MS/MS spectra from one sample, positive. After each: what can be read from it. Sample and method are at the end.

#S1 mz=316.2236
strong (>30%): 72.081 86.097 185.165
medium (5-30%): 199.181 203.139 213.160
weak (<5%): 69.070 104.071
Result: C15H30N3O4+; most likely C15H29N3O4 as [M+H]+. No structure assigned. (p = 0.97). Observed at 2.3 min.
Peak assignments: m/z 213.160 C11H21N2O2+; m/z 203.139 C9H19N2O3+; m/z 199.181 C11H23N2O+; m/z 185.165 C10H21N2O+; m/z 104.071 C4H10NO2+; m/z 86.097 C5H12N+; m/z 72.081 C4H10N+

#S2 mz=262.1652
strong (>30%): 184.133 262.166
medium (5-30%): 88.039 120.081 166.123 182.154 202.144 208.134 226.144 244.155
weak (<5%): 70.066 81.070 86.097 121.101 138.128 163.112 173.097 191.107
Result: Ion formula C12H24NO5+; adduct and structure open. (p = 1.00). Observed at 2.2 min.
Peak assignments: m/z 262.166 precursor; m/z 244.155 C12H22NO4+ loss of H2O; m/z 226.144 C12H20NO3+ loss of 2 H2O; m/z 208.134 C12H18NO2+ loss of 3 H2O; m/z 202.144 C10H20NO3+ loss of C2H4O2; m/z 191.107 C12H15O2+ loss of H9NO3; m/z 184.133 C10H18NO2+ loss of C2H6O3; m/z 182.154 C11H20NO+ loss of CH4O4; m/z 166.123 C10H16NO+ loss of C2H8O4; m/z 120.081 C8H10N+; m/z 88.039 C3H6NO2+

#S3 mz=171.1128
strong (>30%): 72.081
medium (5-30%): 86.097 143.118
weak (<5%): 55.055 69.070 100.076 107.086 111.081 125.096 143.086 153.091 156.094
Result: Ion formula C8H15N2O2+; adduct and structure open. (p = 1.00). Observed at 2.1 min.
Peak assignments: m/z 143.118 C7H15N2O+ loss of CO; m/z 86.097 C5H12N+ loss of C3H3NO2; m/z 72.081 C4H10N+ loss of C4H5NO2

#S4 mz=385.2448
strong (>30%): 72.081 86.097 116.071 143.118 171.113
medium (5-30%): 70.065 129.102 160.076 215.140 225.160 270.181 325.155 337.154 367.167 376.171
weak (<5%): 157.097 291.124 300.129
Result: C18H33N4O5+; most likely C18H32N4O5 as [M+H]+. No structure assigned. (p = 0.95). Observed at 2.7 min.
Peak assignments: m/z 270.181 C13H24N3O3+; m/z 225.160 C12H21N2O2+; m/z 215.140 C10H19N2O3+; m/z 171.113 C8H15N2O2+; m/z 160.076 C10H10NO+; m/z 157.097 C7H13N2O2+; m/z 143.118 C7H15N2O+; m/z 129.102 C6H13N2O+; m/z 116.071 C5H10NO2+; m/z 86.097 C5H12N+; m/z 72.081 C4H10N+; m/z 70.065 C4H8N+

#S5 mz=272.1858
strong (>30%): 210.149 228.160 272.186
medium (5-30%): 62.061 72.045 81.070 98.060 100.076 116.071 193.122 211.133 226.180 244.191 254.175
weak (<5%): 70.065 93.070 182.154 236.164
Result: Ion formula C14H26NO4+; adduct and structure open. (p = 0.99). Observed at 2.4 min.
Peak assignments: m/z 272.186 precursor; m/z 254.175 C14H24NO3+ loss of H2O; m/z 244.191 C13H26NO3+ loss of CO; m/z 236.164 C14H22NO2+ loss of 2 H2O; m/z 228.160 C12H22NO3+ loss of C2H4O; m/z 226.180 C13H24NO2+ loss of CH2O2; m/z 211.133 C12H19O3+ loss of C2H7NO; m/z 210.149 C12H20NO2+ loss of C2H6O2; m/z 193.122 C12H17O2+ loss of C2H9NO2; m/z 182.154 C11H20NO+ loss of C3H6O3; m/z 116.071 C5H10NO2+; m/z 100.076 C5H10NO+; m/z 98.060 C5H8NO+; m/z 93.070 C7H9+; m/z 81.070 C6H9+; m/z 72.045 C3H6NO+; m/z 70.065 C4H8N+; m/z 62.061 C2H8NO+

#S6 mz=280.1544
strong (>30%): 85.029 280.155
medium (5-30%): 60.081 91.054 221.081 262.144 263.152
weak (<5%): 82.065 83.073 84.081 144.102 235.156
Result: Tentative: Phenylacetyl-carnitine (C15H22NO4, [M]+), C[N+](C)(C)CC(CC(=O)O)OC(=O)Cc1ccccc1, or a close isomer. Observed at 2.1 min.
Peak assignments: m/z 280.155 precursor; m/z 221.081 C12H13O4+ loss of C3H9N; m/z 144.102 C7H14NO2+; m/z 91.054 C7H7+; m/z 85.029 C4H5O2+; m/z 60.081 C3H10N+

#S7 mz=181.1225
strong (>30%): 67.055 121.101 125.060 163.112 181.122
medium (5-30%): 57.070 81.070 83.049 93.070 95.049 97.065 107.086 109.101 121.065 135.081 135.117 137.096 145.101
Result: C11H17O2+; most likely C11H16O2 as [M+H]+. No structure assigned. (p = 0.84). Observed at 2.6 min.
Chance of each structure for C11H16O2 [M+H]+: Dihydroactinidiolide, CC1(C)CCCC2(C)OC(=O)C=C12 27%; 4-(4-methylpent-3-enyl)-2,3-dihydropyran-6-one, CC(C)=CCCC1=CC(=O)OCC1 5%; other 68%
Peak assignments: m/z 181.122 precursor; m/z 163.112 C11H15O+ loss of H2O; m/z 145.101 C11H13+ loss of 2 H2O; m/z 137.096 C9H13O+ loss of C2H4O; m/z 135.081 C9H11O+ loss of C2H6O; m/z 125.060 C7H9O2+ loss of C4H8; m/z 121.065 C8H9O+ loss of C3H8O; m/z 109.101 C8H13+ loss of C3H4O2; m/z 107.086 C8H11+ loss of C3H6O2; m/z 97.065 C6H9O+ loss of C5H8O; m/z 95.049 C6H7O+ loss of C5H10O; m/z 93.070 C7H9+ loss of C4H8O2; m/z 83.049 C5H7O+ loss of C6H10O; m/z 81.070 C6H9+; m/z 67.055 C5H7+; m/z 57.070 C4H9+

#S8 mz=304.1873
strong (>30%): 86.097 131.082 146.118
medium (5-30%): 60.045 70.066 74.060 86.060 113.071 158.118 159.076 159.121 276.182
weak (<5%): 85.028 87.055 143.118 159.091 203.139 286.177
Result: C13H26N3O5+; most likely C13H25N3O5 as [M+H]+. No structure assigned. (p = 0.97). Observed at 2.3 min.
Peak assignments: m/z 286.177 C13H24N3O4+ loss of H2O; m/z 159.091 C10H11N2+; m/z 159.076 C6H11N2O3+; m/z 158.118 C8H16NO2+; m/z 146.118 C7H16NO2+; m/z 131.082 C5H11N2O2+; m/z 113.071 C5H9N2O+; m/z 87.055 C3H7N2O+; m/z 86.097 C5H12N+; m/z 86.060 C4H8NO+; m/z 74.060 C3H8NO+; m/z 70.066 C4H8N+; m/z 60.045 C2H6NO+

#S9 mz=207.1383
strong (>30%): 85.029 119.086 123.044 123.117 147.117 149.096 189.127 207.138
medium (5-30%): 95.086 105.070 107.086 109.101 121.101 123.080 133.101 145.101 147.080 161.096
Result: Ion formula C13H19O2+; adduct and structure open. (p = 1.00). Observed at 2.4 min.
Peak assignments: m/z 207.138 precursor; m/z 189.127 C13H17O+ loss of H2O; m/z 161.096 C11H13O+ loss of C2H6O; m/z 149.096 C10H13O+ loss of C3H6O; m/z 147.080 C10H11O+ loss of C3H8O; m/z 145.101 C11H13+ loss of C2H6O2; m/z 123.117 C9H15+ loss of C4H4O2; m/z 123.080 C8H11O+ loss of C5H8O; m/z 123.044 C7H7O2+ loss of C6H12; m/z 119.086 C9H11+ loss of C4H8O2; m/z 109.101 C8H13+ loss of C5H6O2; m/z 107.086 C8H11+; m/z 105.070 C8H9+; m/z 95.086 C7H11+; m/z 85.029 C4H5O2+

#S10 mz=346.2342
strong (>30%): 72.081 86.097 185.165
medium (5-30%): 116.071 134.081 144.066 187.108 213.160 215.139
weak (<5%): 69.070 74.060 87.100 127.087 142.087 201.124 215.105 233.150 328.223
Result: C16H32N3O5+; most likely C16H31N3O5 as [M+H]+. No structure assigned. (p = 0.98). Observed at 2.1 min.
Peak assignments: m/z 328.223 C16H30N3O4+ loss of H2O; m/z 215.139 C10H19N2O3+; m/z 213.160 C11H21N2O2+; m/z 201.124 C9H17N2O3+; m/z 187.108 C8H15N2O3+; m/z 185.165 C10H21N2O+; m/z 144.066 C6H10NO3+; m/z 134.081 C5H12NO3+; m/z 116.071 C5H10NO2+; m/z 86.097 C5H12N+; m/z 72.081 C4H10N+

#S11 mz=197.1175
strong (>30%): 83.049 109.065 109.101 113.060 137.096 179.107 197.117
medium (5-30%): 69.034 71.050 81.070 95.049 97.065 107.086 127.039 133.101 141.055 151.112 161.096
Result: C11H17O3+; most likely C11H16O3 as [M+H]+. No structure assigned. (p = 0.75). Observed at 2.4 min.
Peak assignments: m/z 197.117 precursor; m/z 179.107 C11H15O2+ loss of H2O; m/z 161.096 C11H13O+ loss of 2 H2O; m/z 151.112 C10H15O+ loss of CH2O2; m/z 141.055 C7H9O3+ loss of C4H8; m/z 137.096 C9H13O+ loss of C2H4O2; m/z 127.039 C6H7O3+ loss of C5H10; m/z 113.060 C6H9O2+ loss of C5H8O; m/z 109.101 C8H13+ loss of C3H4O3; m/z 109.065 C7H9O+ loss of C4H8O2; m/z 107.086 C8H11+ loss of C3H6O3; m/z 97.065 C6H9O+; m/z 95.049 C6H7O+; m/z 83.049 C5H7O+; m/z 81.070 C6H9+; m/z 71.050 C4H7O+; m/z 69.034 C4H5O+

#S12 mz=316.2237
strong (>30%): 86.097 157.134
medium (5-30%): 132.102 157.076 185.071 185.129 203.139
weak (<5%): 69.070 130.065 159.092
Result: C15H30N3O4+; most likely C15H29N3O4 as [M+H]+. No structure assigned. (p = 0.98). Observed at 2.7 min.
Chance of each structure for C15H29N3O4 [M+H]+: Leu-Ala-Leu, CC(C)CC(N)C(=O)NC(C)C(=O)NC(CC(C)C)C(=O)O 13%; other 87%
Peak assignments: m/z 203.139 C9H19N2O3+; m/z 185.129 C9H17N2O2+; m/z 159.092 C10H11N2+; m/z 157.134 C8H17N2O+; m/z 157.076 C10H9N2+; m/z 132.102 C6H14NO2+; m/z 86.097 C5H12N+

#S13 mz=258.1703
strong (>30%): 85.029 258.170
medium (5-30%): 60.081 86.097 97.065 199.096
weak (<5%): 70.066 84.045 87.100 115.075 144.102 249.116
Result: CAR 6:1, C13H23NO4, [M+H]+; acylcarnitine by its class-specific fragments. Observed at 2.2 min.
Peak assignments: m/z 258.170 precursor; m/z 199.096 C10H15O4+ loss of C3H9N; m/z 115.075 C6H11O2+; m/z 97.065 C6H9O+; m/z 86.097 C5H12N+; m/z 85.029 C4H5O2+; m/z 60.081 C3H10N+

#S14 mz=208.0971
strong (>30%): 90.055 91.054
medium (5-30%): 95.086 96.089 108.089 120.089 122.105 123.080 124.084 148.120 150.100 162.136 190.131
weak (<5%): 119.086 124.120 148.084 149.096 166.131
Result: C11H14NO3+; most likely C11H13NO3 as [M+H]+. No structure assigned. (p = 0.99). Observed at 2.7 min.
Chance of each structure for C11H13NO3 [M+H]+: phenylacetylalanine, CC(NC(=O)Cc1ccccc1)C(=O)O 35%; other 65%
Peak assignments: m/z 149.096 C10H13O+ loss of CHNO2; m/z 123.080 C8H11O+ loss of C3H3NO2; m/z 95.086 C7H11+; m/z 91.054 C7H7+; m/z 90.055 C3H8NO2+

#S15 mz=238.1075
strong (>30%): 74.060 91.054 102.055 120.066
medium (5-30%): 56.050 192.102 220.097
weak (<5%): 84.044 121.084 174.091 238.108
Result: [M+H]+ of C12H15NO4; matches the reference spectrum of C(C)(O)C(NC(=O)Cc1ccccc1)C(=O)O. Observed at 2.4 min.
Peak assignments: m/z 238.108 precursor; m/z 220.097 C12H14NO3+ loss of H2O; m/z 192.102 C11H14NO2+ loss of CH2O2; m/z 174.091 C11H12NO+ loss of CH2O2 + H2O; m/z 120.066 C4H10NO3+ (*NC(C(=O)O)C(C)O); m/z 102.055 C4H8NO2+; m/z 91.054 C7H7+ benzyl/tropylium; m/z 84.044 C4H6NO+; m/z 74.060 C3H8NO+; m/z 56.050 C3H6N+

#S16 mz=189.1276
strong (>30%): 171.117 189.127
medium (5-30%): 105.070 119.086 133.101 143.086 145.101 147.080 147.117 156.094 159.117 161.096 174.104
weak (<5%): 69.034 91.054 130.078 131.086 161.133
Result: Ion formula C13H17O+; adduct and structure open. (p = 1.00). Observed at 2.4 min.
Peak assignments: m/z 189.127 precursor; m/z 171.117 C13H15+ loss of H2O; m/z 161.133 C12H17+ loss of CO; m/z 161.096 C11H13O+ loss of C2H4; m/z 159.117 C12H15+ loss of CH2O; m/z 156.094 C12H12+•; m/z 147.080 C10H11O+ loss of C3H6; m/z 145.101 C11H13+ loss of C2H4O; m/z 143.086 C11H11+ loss of C2H6O; m/z 131.086 C10H11+ loss of C3H6O; m/z 119.086 C9H11+ loss of C4H6O; m/z 105.070 C8H9+ loss of C5H8O; m/z 91.054 C7H7+ loss of C6H10O; m/z 69.034 C4H5O+

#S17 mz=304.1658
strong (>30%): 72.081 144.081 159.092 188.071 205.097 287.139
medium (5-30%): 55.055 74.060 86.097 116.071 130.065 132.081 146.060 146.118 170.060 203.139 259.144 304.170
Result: Tentative: Val-trp (C16H21N3O3, [M+H]+), c1(CC(NC(=O)C(N)C(C)C)C(=O)O)c[nH]c2ccccc12, or a close isomer. Observed at 2.4 min.
Peak assignments: m/z 287.139 C16H19N2O3+ loss of NH3; m/z 205.097 C11H13N2O2+ loss of C5H9NO; m/z 188.071 C11H10NO2+; m/z 170.060 C11H8NO+; m/z 159.092 C10H11N2+; m/z 146.060 C9H8NO+; m/z 144.081 C10H10N+; m/z 132.081 C9H10N+; m/z 130.065 C9H8N+; m/z 116.071 C5H10NO2+; m/z 86.097 C5H12N+; m/z 74.060 C3H8NO+; m/z 72.081 C4H10N+; m/z 55.055 C4H7+

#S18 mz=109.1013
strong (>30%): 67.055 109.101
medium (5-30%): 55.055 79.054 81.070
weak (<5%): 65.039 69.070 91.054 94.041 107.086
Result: Ion formula C8H13+; adduct and structure open. May be an in-source fragment. (p = 1.00). Observed at 2.6 min.
Peak assignments: m/z 109.101 precursor; m/z 81.070 C6H9+ loss of C2H4; m/z 79.054 C6H7+ loss of C2H6; m/z 67.055 C5H7+ loss of C3H6; m/z 55.055 C4H7+ loss of C4H6

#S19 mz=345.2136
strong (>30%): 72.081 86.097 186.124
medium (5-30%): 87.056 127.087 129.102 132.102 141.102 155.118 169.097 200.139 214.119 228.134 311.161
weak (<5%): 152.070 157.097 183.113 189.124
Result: C15H29N4O5+; most likely C15H28N4O5 as [M+H]+. No structure assigned. (p = 0.99). Observed at 2.1 min.
Chance of each structure for C15H28N4O5 [M+H]+: Asn-Val-Ile, CCC(C)C(NC(=O)C(NC(=O)C(N)CC(N)=O)C(C)C)C(=O)O 11%; Asn-Val-Leu, CC(C)CC(NC(=O)C(NC(=O)C(N)CC(N)=O)C(C)C)C(=O)O 5%; other 84%
Peak assignments: m/z 228.134 C10H18N3O3+; m/z 214.119 C9H16N3O3+; m/z 200.139 C9H18N3O2+; m/z 186.124 C8H16N3O2+; m/z 183.113 C9H15N2O2+; m/z 169.097 C8H13N2O2+; m/z 157.097 C7H13N2O2+; m/z 155.118 C8H15N2O+; m/z 141.102 C7H13N2O+; m/z 132.102 C6H14NO2+; m/z 129.102 C6H13N2O+; m/z 127.087 C6H11N2O+; m/z 87.056 C3H7N2O+; m/z 86.097 C5H12N+; m/z 72.081 C4H10N+

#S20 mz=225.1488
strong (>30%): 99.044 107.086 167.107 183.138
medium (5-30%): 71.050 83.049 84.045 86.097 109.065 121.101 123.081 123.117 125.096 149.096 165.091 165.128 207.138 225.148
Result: Precursor ion composition C13H21O3+; no structure assigned. Observed at 2.2 min.
Peak assignments: m/z 225.148 precursor; m/z 207.138 C13H19O2+ loss of H2O; m/z 183.138 C11H19O2+ loss of C2H2O; m/z 167.107 C10H15O2+ loss of C3H6O; m/z 165.128 C11H17O+ loss of C2H4O2; m/z 165.091 C10H13O2+ loss of C3H8O; m/z 149.096 C10H13O+ loss of C3H8O2; m/z 125.096 C8H13O+; m/z 123.117 C9H15+; m/z 123.081 C8H11O+; m/z 109.065 C7H9O+; m/z 107.086 C8H11+; m/z 99.044 C5H7O2+; m/z 83.049 C5H7O+; m/z 71.050 C4H7O+

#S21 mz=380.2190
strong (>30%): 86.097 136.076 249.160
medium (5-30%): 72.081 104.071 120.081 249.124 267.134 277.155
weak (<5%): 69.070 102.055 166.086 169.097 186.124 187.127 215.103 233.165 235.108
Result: C19H30N3O5+; most likely C19H29N3O5 as [M+H]+. No structure assigned. (p = 0.94). Observed at 2.5 min.
Peak assignments: m/z 277.155 C15H21N2O3+; m/z 267.134 C13H19N2O4+; m/z 249.160 C14H21N2O2+; m/z 249.124 C13H17N2O3+; m/z 186.124 C8H16N3O2+; m/z 166.086 C9H12NO2+; m/z 136.076 C8H10NO+; m/z 120.081 C8H10N+; m/z 104.071 C4H10NO2+; m/z 86.097 C5H12N+; m/z 72.081 C4H10N+

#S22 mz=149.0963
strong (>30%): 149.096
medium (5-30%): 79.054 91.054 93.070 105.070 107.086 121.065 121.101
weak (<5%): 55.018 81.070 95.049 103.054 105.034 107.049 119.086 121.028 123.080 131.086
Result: Ion formula C10H13O+; adduct and structure open. (p = 1.00). Observed at 2.2 min.
Peak assignments: m/z 149.096 precursor; m/z 131.086 C10H11+ loss of H2O; m/z 123.080 C8H11O+ loss of C2H2; m/z 121.065 C8H9O+ loss of C2H4; m/z 119.086 C9H11+ loss of CH2O; m/z 107.086 C8H11+ loss of C2H2O; m/z 107.049 C7H7O+ loss of C3H6; m/z 105.070 C8H9+ loss of C2H4O; m/z 105.034 C7H5O+ loss of C3H8; m/z 103.054 C8H7+ loss of C2H6O; m/z 95.049 C6H7O+ loss of C4H6; m/z 93.070 C7H9+ loss of C3H4O; m/z 91.054 C7H7+ loss of C3H6O; m/z 81.070 C6H9+ loss of C4H4O; m/z 79.054 C6H7+ loss of C4H6O; m/z 55.018 C3H3O+ loss of C7H10

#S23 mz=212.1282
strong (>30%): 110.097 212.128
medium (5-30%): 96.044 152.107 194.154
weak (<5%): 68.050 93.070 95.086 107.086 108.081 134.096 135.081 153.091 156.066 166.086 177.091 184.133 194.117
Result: Ion formula C11H18NO3+; adduct and structure open. (p = 0.99). Observed at 2.0 min.
Peak assignments: m/z 212.128 precursor; m/z 194.117 C11H16NO2+ loss of H2O; m/z 184.133 C10H18NO2+ loss of CO; m/z 177.091 C11H13O2+ loss of H2O + NH3; m/z 156.066 C7H10NO3+ loss of C4H8; m/z 152.107 C9H14NO+ loss of C2H4O2; m/z 134.096 C9H12N+ loss of C2H6O3; m/z 110.097 C7H12N+; m/z 107.086 C8H11+; m/z 96.044 C5H6NO+; m/z 93.070 C7H9+

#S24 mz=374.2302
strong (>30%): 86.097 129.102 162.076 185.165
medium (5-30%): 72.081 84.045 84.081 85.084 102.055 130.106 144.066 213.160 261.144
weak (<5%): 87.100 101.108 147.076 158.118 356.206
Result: C17H32N3O6+; most likely C17H31N3O6 as [M+H]+. No structure assigned. (p = 0.96). Observed at 2.2 min.
Peak assignments: m/z 261.144 C11H21N2O5+; m/z 213.160 C11H21N2O2+; m/z 185.165 C10H21N2O+; m/z 162.076 C6H12NO4+; m/z 144.066 C6H10NO3+; m/z 129.102 C6H13N2O+; m/z 102.055 C4H8NO2+; m/z 86.097 C5H12N+; m/z 84.081 C5H10N+; m/z 84.045 C4H6NO+; m/z 72.081 C4H10N+

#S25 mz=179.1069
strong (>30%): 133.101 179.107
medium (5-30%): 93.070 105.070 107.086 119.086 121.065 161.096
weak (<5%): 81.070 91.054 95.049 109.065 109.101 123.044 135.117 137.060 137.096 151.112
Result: Ion formula C11H15O2+; adduct and structure open. (p = 1.00). Observed at 2.8 min.
Peak assignments: m/z 179.107 precursor; m/z 161.096 C11H13O+ loss of H2O; m/z 151.112 C10H15O+ loss of CO; m/z 137.096 C9H13O+ loss of C2H2O; m/z 137.060 C8H9O2+ loss of C3H6; m/z 123.044 C7H7O2+ loss of C4H8; m/z 121.065 C8H9O+ loss of C3H6O; m/z 119.086 C9H11+ loss of C2H4O2; m/z 109.101 C8H13+ loss of C3H2O2; m/z 109.065 C7H9O+ loss of C4H6O; m/z 107.086 C8H11+ loss of C3H4O2; m/z 105.070 C8H9+ loss of C3H6O2; m/z 95.049 C6H7O+ loss of C5H8O; m/z 93.070 C7H9+ loss of C4H6O2; m/z 91.054 C7H7+ loss of C4H8O2; m/z 81.070 C6H9+ loss of C5H6O2

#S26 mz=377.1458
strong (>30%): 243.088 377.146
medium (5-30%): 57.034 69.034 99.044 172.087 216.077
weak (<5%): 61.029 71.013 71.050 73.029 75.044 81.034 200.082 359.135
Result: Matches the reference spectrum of Riboflavin. Formula C17H20N4O6, ion [M+H]+, structure Cc1cc2nc3c(=O)[nH]c(=O)nc-3n(CC(O)C(O)C(O)CO)c2cc1C. Observed at 2.5 min.
Peak assignments: m/z 377.146 precursor; m/z 359.135 C17H19N4O5+ loss of H2O; m/z 243.088 C12H11N4O2+ (*n1c2nc(=O)[nH]c(=O)c-2nc2cc(C)c(C)cc21); m/z 216.077 C11H10N3O2+; m/z 200.082 C11H10N3O+; m/z 172.087 C10H10N3+; m/z 99.044 C5H7O2+; m/z 81.034 C5H5O+; m/z 75.044 C3H7O2+; m/z 73.029 C3H5O2+; m/z 71.050 C4H7O+; m/z 71.013 C3H3O2+; m/z 69.034 C4H5O+; m/z 61.029 C2H5O2+; m/z 57.034 C3H5O+

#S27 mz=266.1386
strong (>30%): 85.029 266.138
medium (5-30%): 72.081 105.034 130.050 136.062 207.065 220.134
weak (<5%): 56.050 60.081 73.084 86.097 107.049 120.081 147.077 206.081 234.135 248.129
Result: Ion formula C14H20NO4+; adduct and structure open. (p = 1.00). Observed at 2.1 min.
Peak assignments: m/z 266.138 precursor; m/z 220.134 C13H18NO2+ loss of CH2O2; m/z 207.065 C11H11O4+ loss of C3H9N; m/z 130.050 C5H8NO3+; m/z 105.034 C7H5O+; m/z 85.029 C4H5O2+; m/z 72.081 C4H10N+; m/z 60.081 C3H10N+

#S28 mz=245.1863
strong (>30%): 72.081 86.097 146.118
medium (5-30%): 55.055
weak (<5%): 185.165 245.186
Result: C12H25N2O3+; most likely C12H24N2O3 as [M+H]+. No structure assigned. (p = 1.00). Observed at 2.7 min.
Peak assignments: m/z 245.186 precursor; m/z 146.118 C7H16NO2+ loss of C5H9NO; m/z 86.097 C5H12N+; m/z 72.081 C4H10N+; m/z 55.055 C4H7+

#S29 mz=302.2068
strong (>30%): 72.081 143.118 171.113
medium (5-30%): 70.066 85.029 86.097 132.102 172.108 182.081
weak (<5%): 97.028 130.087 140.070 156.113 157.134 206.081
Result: C14H28N3O4+; most likely C14H27N3O4 as [M+H]+. No structure assigned. (p = 0.98). Observed at 2.1 min.
Chance of each structure for C14H27N3O4 [M+H]+: Ala-Val-Ile, CCC(C)C(NC(=O)C(NC(=O)C(C)N)C(C)C)C(=O)O 17%; Ala-Val-Leu, CC(C)CC(NC(=O)C(NC(=O)C(C)N)C(C)C)C(=O)O 12%; other 71%
Peak assignments: m/z 172.108 C7H14N3O2+; m/z 171.113 C8H15N2O2+; m/z 156.113 C7H14N3O+; m/z 143.118 C7H15N2O+; m/z 132.102 C6H14NO2+; m/z 86.097 C5H12N+; m/z 85.029 C4H5O2+; m/z 72.081 C4H10N+; m/z 70.066 C4H8N+

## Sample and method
Source given for the study: environmental samples
Acquired on: Q Exactive
Preparation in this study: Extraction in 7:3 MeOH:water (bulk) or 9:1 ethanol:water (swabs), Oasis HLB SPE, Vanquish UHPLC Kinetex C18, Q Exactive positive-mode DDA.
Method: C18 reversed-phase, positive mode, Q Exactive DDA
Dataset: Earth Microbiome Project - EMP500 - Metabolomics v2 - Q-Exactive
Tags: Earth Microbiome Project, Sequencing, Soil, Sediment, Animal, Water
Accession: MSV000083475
